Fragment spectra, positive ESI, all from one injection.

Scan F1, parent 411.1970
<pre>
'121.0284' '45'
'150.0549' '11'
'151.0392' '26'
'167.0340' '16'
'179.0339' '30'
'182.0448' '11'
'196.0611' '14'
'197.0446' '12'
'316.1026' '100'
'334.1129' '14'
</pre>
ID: Likely formula C16H27NO10 ([M+NH4]+, ion C16H31N2O10+). Likely class: Organooxygen compounds. Eluted at 70 s.
Peak assignments: m/z 121.0284 C7H5O2+ | m/z 150.0549 C8H8NO2+ | m/z 151.0392 C8H7O3+ | m/z 167.0340 C8H7O4+ | m/z 179.0339 C9H7O4+ | m/z 182.0448 C8H8NO4+ | m/z 196.0611 C9H10NO4+ | m/z 197.0446 C9H9O5+ | m/z 316.1026 C13H18NO8+ (loss of C3H13NO2) | m/z 334.1129 C13H20NO9+ (loss of C3H11NO)

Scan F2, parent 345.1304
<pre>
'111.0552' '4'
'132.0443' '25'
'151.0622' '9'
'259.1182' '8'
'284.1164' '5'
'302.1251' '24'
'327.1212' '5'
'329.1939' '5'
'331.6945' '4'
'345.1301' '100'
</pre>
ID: The ion is C15H17N6O4+. May be an in-source fragment. Eluted at 159 s.
Peak assignments: m/z 111.0552 C5H7N2O+ | m/z 132.0443 C8H6NO+ | m/z 151.0622 C6H7N4O+ (loss of C9H10N2O3) | m/z 259.1182 C13H15N4O2+ (loss of C2H2N2O2) | m/z 302.1251 C14H16N5O3+ (loss of HNCO) | m/z 345.1301 precursor

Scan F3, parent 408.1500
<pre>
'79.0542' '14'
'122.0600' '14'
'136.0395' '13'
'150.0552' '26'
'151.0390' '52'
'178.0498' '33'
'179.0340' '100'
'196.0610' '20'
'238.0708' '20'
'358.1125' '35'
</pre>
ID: The ion is C16H26NO11+. Likely class: Organooxygen compounds. Eluted at 201 s.
Peak assignments: m/z 79.0542 C6H7+ | m/z 122.0600 C7H8NO+ | m/z 136.0395 C7H6NO2+ | m/z 150.0552 C8H8NO2+ | m/z 151.0390 C8H7O3+ | m/z 178.0498 C9H8NO3+ | m/z 179.0340 C9H7O4+ | m/z 196.0610 C9H10NO4+ | m/z 358.1125 C15H20NO9+ (loss of CH6O2)

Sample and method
Organism or sample type: Mus musculus
MS platform: Q Exactive
Study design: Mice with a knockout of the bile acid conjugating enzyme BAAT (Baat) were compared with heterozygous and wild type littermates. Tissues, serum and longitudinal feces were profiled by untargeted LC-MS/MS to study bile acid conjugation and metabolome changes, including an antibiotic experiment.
Extract: 70% methanol
Genotype: heterozygous Baat knockout
Material: feces
Project: BAAT knockout mouse metabolome
MassIVE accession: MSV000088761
